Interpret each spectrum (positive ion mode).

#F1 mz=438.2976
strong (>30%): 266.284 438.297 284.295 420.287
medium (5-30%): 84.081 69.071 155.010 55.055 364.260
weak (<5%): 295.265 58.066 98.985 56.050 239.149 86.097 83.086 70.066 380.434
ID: [M+H]+ of C21H44NO6P. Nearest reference: LPE O-16:1; the fit is partial. (ether lysophosphatidylethanolamine). Eluted at 6.7 min.
Fragment ions: m/z 83.086 C6H11+; m/z 84.081 C5H10N+; m/z 98.985 H4O4P+; m/z 155.010 C3H8O5P+; m/z 266.284 C18H36N+; m/z 284.295 C18H38NO+; m/z 420.287 C21H43NO5P+; m/z 438.297 precursor

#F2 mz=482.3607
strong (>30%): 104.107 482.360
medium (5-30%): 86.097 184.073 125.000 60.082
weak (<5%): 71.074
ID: C24H52NO6P, seen as [M+H]+: LPC O-16:0. Compound class: ether lysophosphatidylcholine. Eluted at 6.7 min.
Fragment ions: m/z 60.082 C3H10N+; m/z 86.097 C5H12N+; m/z 104.107 C5H14NO+; m/z 125.000 C2H6O4P+; m/z 184.073 C5H15NO4P+; m/z 482.360 precursor

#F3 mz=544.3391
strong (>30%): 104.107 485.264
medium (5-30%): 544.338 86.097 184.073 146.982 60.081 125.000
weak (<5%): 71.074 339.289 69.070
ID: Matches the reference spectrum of LPC 18:1: C26H52NO7P, ion [M+Na]+. Belongs to lysophosphatidylcholine. Eluted at 6.7 min.
Fragment ions: m/z 86.097 C5H12N+; m/z 104.107 C5H14NO+; m/z 146.982 C2H5NaO4P+; m/z 339.289 C19H40NaO3+; m/z 485.264 C23H43NaO7P+; m/z 544.338 precursor

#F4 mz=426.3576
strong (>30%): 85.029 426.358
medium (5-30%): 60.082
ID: Ion formula C25H48NO4+; adduct and structure open. Class: Fatty Acyls. Eluted at 6.7 min.
Fragment ions: m/z 60.082 C3H10N+; m/z 85.029 C4H5O2+; m/z 426.358 precursor

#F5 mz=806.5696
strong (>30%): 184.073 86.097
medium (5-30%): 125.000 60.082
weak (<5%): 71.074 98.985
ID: Level 3: PC 38:6 | C46H80NO8P | [M+H]+. Eluted at 6.8 min.
Fragment ions: m/z 60.082 C3H10N+; m/z 86.097 C5H12N+; m/z 125.000 C2H6O4P+; m/z 184.073 C5H15NO4P+

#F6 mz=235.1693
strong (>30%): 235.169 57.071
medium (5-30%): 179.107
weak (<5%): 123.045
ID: Ion formula C15H23O2+; adduct and structure open. Eluted at 6.8 min.
Fragment ions: m/z 57.071 C4H9+; m/z 123.045 C7H7O2+; m/z 179.107 C11H15O2+; m/z 235.169 precursor

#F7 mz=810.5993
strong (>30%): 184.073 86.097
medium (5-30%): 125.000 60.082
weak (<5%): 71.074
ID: Lipid: PC 38:4 (C46H84NO8P, [M+H]+). Eluted at 6.8 min.
Fragment ions: m/z 60.082 C3H10N+; m/z 86.097 C5H12N+; m/z 125.000 C2H6O4P+; m/z 184.073 C5H15NO4P+

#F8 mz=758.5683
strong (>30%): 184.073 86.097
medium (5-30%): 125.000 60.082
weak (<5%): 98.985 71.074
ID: phosphatidylcholine; PC 34:2; C42H80NO8P; [M+H]+. Eluted at 6.9 min.
Fragment ions: m/z 60.082 C3H10N+; m/z 86.097 C5H12N+; m/z 125.000 C2H6O4P+; m/z 184.073 C5H15NO4P+

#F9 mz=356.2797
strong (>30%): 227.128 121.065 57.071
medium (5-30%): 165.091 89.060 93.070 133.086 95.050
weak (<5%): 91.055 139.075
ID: Ion formula C20H38NO4+; adduct and structure open. Class: Benzene and substituted derivatives. Eluted at 6.9 min.
Fragment ions: m/z 57.071 C4H9+; m/z 91.055 C7H7+; m/z 93.070 C7H9+; m/z 95.050 C6H7O+; m/z 121.065 C8H9O+; m/z 165.091 C10H13O2+; m/z 227.128 C12H19O4+

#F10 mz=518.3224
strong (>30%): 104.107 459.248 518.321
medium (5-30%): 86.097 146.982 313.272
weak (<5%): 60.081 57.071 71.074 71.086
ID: Lipid LPC 16:0 (C24H50NO7P, [M+Na]+), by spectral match. Branching and the place of the chain on the backbone are not determined. (lysophosphatidylcholine). Eluted at 6.9 min.
Fragment ions: m/z 57.071 C4H9+; m/z 60.081 C3H10N+; m/z 71.086 C5H11+; m/z 86.097 C5H12N+; m/z 104.107 C5H14NO+; m/z 146.982 C2H5NaO4P+; m/z 459.248 C21H41NaO7P+; m/z 518.321 precursor

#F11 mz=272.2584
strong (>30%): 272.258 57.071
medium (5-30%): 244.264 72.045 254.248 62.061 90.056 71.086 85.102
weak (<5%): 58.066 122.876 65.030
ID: NAE 14:0, C16H33NO2, [M+H]+; N-acylethanolamine by its class-specific fragments. Eluted at 7.0 min.
Fragment ions: m/z 57.071 C4H9+; m/z 58.066 C3H8N+; m/z 62.061 C2H8NO+; m/z 71.086 C5H11+; m/z 72.045 C3H6NO+; m/z 85.102 C6H13+; m/z 90.056 C3H8NO2+; m/z 244.264 C15H34NO+; m/z 254.248 C16H32NO+; m/z 272.258 precursor

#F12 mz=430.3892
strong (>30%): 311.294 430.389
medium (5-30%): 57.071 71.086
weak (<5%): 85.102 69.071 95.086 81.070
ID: Ion formula C25H52NO4+; adduct and structure open. Class: Fatty Acyls. Eluted at 7.0 min.
Fragment ions: m/z 57.071 C4H9+; m/z 71.086 C5H11+; m/z 311.294 C20H39O2+; m/z 430.389 precursor

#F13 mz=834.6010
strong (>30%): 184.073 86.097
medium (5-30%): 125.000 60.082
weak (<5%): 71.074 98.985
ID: phosphatidylcholine; PC 40:6; C48H84NO8P; [M+H]+. Eluted at 7.0 min.
Fragment ions: m/z 60.082 C3H10N+; m/z 86.097 C5H12N+; m/z 125.000 C2H6O4P+; m/z 184.073 C5H15NO4P+

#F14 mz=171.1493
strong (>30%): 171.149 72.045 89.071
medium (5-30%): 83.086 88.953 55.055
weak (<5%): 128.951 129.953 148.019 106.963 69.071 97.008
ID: C9H19N2O+; most likely C9H18N2O as [M+H]+. No structure assigned. Eluted at 7.1 min.
Fragment ions: m/z 55.055 C4H7+; m/z 72.045 C3H6NO+; m/z 83.086 C6H11+; m/z 89.071 C3H9N2O+; m/z 171.149 precursor
Candidates for C9H18N2O [M+H]+, with the chance of each: 3-Cyclohexyl-1,1-dimethylurea, CN(C)C(=O)NC1CCCCC1 28%; not listed 72%

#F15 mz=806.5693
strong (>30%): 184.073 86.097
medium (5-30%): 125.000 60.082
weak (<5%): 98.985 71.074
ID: [M+H]+ of PC 38:6, C46H80NO8P (rule-based lipid annotation). Sum composition; the individual chains are not resolved. Eluted at 7.1 min.
Fragment ions: m/z 60.082 C3H10N+; m/z 86.097 C5H12N+; m/z 125.000 C2H6O4P+; m/z 184.073 C5H15NO4P+

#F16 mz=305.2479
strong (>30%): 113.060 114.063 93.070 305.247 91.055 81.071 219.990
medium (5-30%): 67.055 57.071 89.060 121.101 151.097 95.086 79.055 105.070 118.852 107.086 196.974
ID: Ion formula C20H33O2+; adduct and structure open. Eluted at 7.2 min.
Fragment ions: m/z 57.071 C4H9+; m/z 67.055 C5H7+; m/z 79.055 C6H7+; m/z 81.071 C6H9+; m/z 91.055 C7H7+; m/z 93.070 C7H9+; m/z 95.086 C7H11+; m/z 105.070 C8H9+; m/z 107.086 C8H11+; m/z 113.060 C6H9O2+; m/z 121.101 C9H13+; m/z 305.247 precursor
Candidates for C20H32O2 [M+H]+, with the chance of each: Methandriol, CC12CCC(O)CC1=CCC1C2CCC2(C)C1CCC2(C)O 9%; mestanolone, CC12CCC(=O)CC1CCC1C2CCC2(C)C1CCC2(C)O 4%; not listed 87%

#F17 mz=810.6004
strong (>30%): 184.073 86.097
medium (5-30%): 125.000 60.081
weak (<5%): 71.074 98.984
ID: Lipid: PC 38:4 (C46H84NO8P, [M+H]+). Eluted at 7.2 min.
Fragment ions: m/z 60.081 C3H10N+; m/z 86.097 C5H12N+; m/z 125.000 C2H6O4P+; m/z 184.073 C5H15NO4P+

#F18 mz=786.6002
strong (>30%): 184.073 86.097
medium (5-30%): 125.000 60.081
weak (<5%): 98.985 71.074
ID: PC 36:2, C44H84NO8P, [M+H]+; phosphatidylcholine by its class-specific fragments. Eluted at 7.2 min.
Fragment ions: m/z 60.081 C3H10N+; m/z 86.097 C5H12N+; m/z 125.000 C2H6O4P+; m/z 184.073 C5H15NO4P+

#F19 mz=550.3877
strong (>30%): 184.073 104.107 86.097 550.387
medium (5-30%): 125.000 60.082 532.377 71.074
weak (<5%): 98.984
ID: Level 3: LPC 20:1 | C28H56NO7P | [M+H]+. Double-bond position and branching are not determined. Eluted at 7.3 min.
Fragment ions: m/z 60.082 C3H10N+; m/z 86.097 C5H12N+; m/z 104.107 C5H14NO+; m/z 125.000 C2H6O4P+; m/z 184.073 C5H15NO4P+; m/z 532.377 C28H55NO6P+; m/z 550.387 precursor

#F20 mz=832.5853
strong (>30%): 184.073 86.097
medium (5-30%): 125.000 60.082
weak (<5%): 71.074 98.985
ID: Level 3: PC 40:7 | C48H82NO8P | [M+H]+. Only the total of carbons and double bonds is known. Eluted at 7.3 min.
Fragment ions: m/z 60.082 C3H10N+; m/z 86.097 C5H12N+; m/z 125.000 C2H6O4P+; m/z 184.073 C5H15NO4P+

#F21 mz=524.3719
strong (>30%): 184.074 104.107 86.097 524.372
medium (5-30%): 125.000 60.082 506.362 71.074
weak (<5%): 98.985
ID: lysophosphatidylcholine; LPC 18:0; C26H54NO7P; [M+H]+. Eluted at 7.3 min.
Fragment ions: m/z 60.082 C3H10N+; m/z 86.097 C5H12N+; m/z 104.107 C5H14NO+; m/z 125.000 C2H6O4P+; m/z 184.074 C5H15NO4P+; m/z 506.362 C26H53NO6P+; m/z 524.372 precursor

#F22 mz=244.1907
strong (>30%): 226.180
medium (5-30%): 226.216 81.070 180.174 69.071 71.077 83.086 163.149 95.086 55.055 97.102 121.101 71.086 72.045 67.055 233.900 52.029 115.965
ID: C13H26NO3+; most likely C13H25NO3 as [M+H]+. No structure assigned. Eluted at 7.4 min.
Fragment ions: m/z 55.055 C4H7+; m/z 67.055 C5H7+; m/z 69.071 C5H9+; m/z 71.086 C5H11+; m/z 72.045 C3H6NO+; m/z 81.070 C6H9+; m/z 83.086 C6H11+; m/z 95.086 C7H11+; m/z 97.102 C7H13+; m/z 121.101 C9H13+; m/z 163.149 C12H19+; m/z 180.174 C12H22N+; m/z 226.180 C13H24NO2+
Candidates for C13H25NO3 [M+H]+, with the chance of each: CN(C)C(=O)CCCCCCCCCC(=O)O (in silico) 9%; N-Undecanoylglycine, CCCCCCCCCCC(=O)NCC(=O)O 4%; 12-formamidododecanoic acid, O=CNCCCCCCCCCCCC(=O)O 4%; 12-(methylamino)-12-oxododecanoic acid, CNC(=O)CCCCCCCCCCC(=O)O 3%; not listed 80%

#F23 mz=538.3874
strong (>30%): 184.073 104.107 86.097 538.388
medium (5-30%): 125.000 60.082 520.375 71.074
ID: Level 3: LPC 19:0 | C27H56NO7P | [M+H]+. Branching and the place of the chain on the backbone are not determined. Eluted at 7.4 min.
Fragment ions: m/z 60.082 C3H10N+; m/z 86.097 C5H12N+; m/z 104.107 C5H14NO+; m/z 125.000 C2H6O4P+; m/z 184.073 C5H15NO4P+; m/z 520.375 C27H55NO6P+; m/z 538.388 precursor

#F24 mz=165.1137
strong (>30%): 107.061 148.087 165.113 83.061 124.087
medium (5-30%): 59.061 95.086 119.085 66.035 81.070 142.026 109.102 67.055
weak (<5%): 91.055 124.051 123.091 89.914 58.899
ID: Ion formula C8H13N4+; adduct and structure open. Eluted at 7.6 min.
Fragment ions: m/z 59.061 C2H7N2+; m/z 66.035 C4H4N+; m/z 67.055 C5H7+; m/z 81.070 C6H9+; m/z 83.061 C4H7N2+; m/z 107.061 C6H7N2+; m/z 124.087 C6H10N3+; m/z 148.087 C8H10N3+; m/z 165.113 precursor

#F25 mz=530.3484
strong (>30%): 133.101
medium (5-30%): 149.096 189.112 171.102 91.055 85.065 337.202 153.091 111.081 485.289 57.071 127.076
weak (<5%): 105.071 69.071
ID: C31H48NO6+; most likely C31H44O6 as [M+NH4]+. No structure assigned. Class: Benzene and substituted derivatives. Eluted at 7.7 min.
Fragment ions: m/z 57.071 C4H9+; m/z 85.065 C5H9O+; m/z 91.055 C7H7+; m/z 111.081 C7H11O+; m/z 127.076 C7H11O2+; m/z 133.101 C10H13+; m/z 149.096 C10H13O+; m/z 153.091 C9H13O2+; m/z 171.102 C9H15O3+; m/z 189.112 C9H17O4+; m/z 337.202 C19H29O5+; m/z 485.289 C29H41O6+

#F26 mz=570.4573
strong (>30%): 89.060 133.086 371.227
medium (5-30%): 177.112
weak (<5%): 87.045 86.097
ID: C29H64NO9+; most likely C29H60O9 as [M+NH4]+. No structure assigned. Class: Organooxygen compounds. Eluted at 7.7 min.
Fragment ions: m/z 87.045 C4H7O2+; m/z 89.060 C4H9O2+; m/z 133.086 C6H13O3+; m/z 177.112 C8H17O4+; m/z 371.227 C16H35O9+
Candidates for C29H60O9 [M+NH4]+, with the chance of each: CCCCCCCCCCCC(C)OCCOCCOCCOCCOCCOCCOCCOCCO 26%; CCCCCCCCCCCCCOCCOCCOCCOCCOCCOCCOCCOCCO 14%; CCCCCCCCCCC(CC)OCCOCCOCCOCCOCCOCCOCCOCCO (in silico) 4%; CCCCCCC(CCCCCC)OCCOCCOCCOCCOCCOCCOCCOCCO (in silico) 3%; not listed 53%

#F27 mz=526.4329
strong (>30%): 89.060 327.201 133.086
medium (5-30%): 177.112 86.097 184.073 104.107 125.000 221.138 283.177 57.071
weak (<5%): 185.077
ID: C27H60NO8+; most likely C27H56O8 as [M+NH4]+. No structure assigned. Class: Organooxygen compounds. Eluted at 7.7 min.
Fragment ions: m/z 57.071 C4H9+; m/z 184.073 C9H12O4+•; m/z 283.177 C12H27O7+; m/z 327.201 C14H31O8+
Candidates for C27H56O8 [M+NH4]+, with the chance of each: CCCCCCCCCCCCCOCCOCCOCCOCCOCCOCCOCCO 19%; CCCCCCCCCCCC(C)OCCOCCOCCOCCOCCOCCOCCO (in silico) 10%; not listed 71%

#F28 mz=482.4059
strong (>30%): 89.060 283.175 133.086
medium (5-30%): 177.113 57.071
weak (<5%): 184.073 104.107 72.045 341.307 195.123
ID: C25H56NO7+; most likely C25H52O7 as [M+NH4]+. No structure assigned. Class: Organooxygen compounds. Eluted at 7.7 min.
Fragment ions: m/z 57.071 C4H9+; m/z 283.175 C12H27O7+
Candidates for C25H52O7 [M+NH4]+, with the chance of each: CCCCCCCCCCCCCOCCOCCOCCOCCOCCOCCO 28%; CCCCCCCCCCCC(C)OCCOCCOCCOCCOCCOCCO (in silico) 6%; not listed 66%

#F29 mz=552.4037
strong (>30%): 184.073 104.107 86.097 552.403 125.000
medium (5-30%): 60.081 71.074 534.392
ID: lysophosphatidylcholine; LPC 20:0; C28H58NO7P; [M+H]+. Eluted at 7.7 min.
Fragment ions: m/z 60.081 C3H10N+; m/z 86.097 C5H12N+; m/z 104.107 C5H14NO+; m/z 125.000 C2H6O4P+; m/z 184.073 C5H15NO4P+; m/z 534.392 C28H57NO6P+; m/z 552.403 precursor

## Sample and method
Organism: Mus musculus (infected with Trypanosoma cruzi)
MS platform: Q Exactive
Preparation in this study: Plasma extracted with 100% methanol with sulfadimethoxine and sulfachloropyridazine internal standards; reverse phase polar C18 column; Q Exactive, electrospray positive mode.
Sample metadata: latitude and longitude as deposited: 35.19 N, 97.44 W; treatment: vehicle; extract: methanol (100%); health: acute Chagas disease; method: polar C18, positive mode, Q Exactive; material: blood plasma
Study: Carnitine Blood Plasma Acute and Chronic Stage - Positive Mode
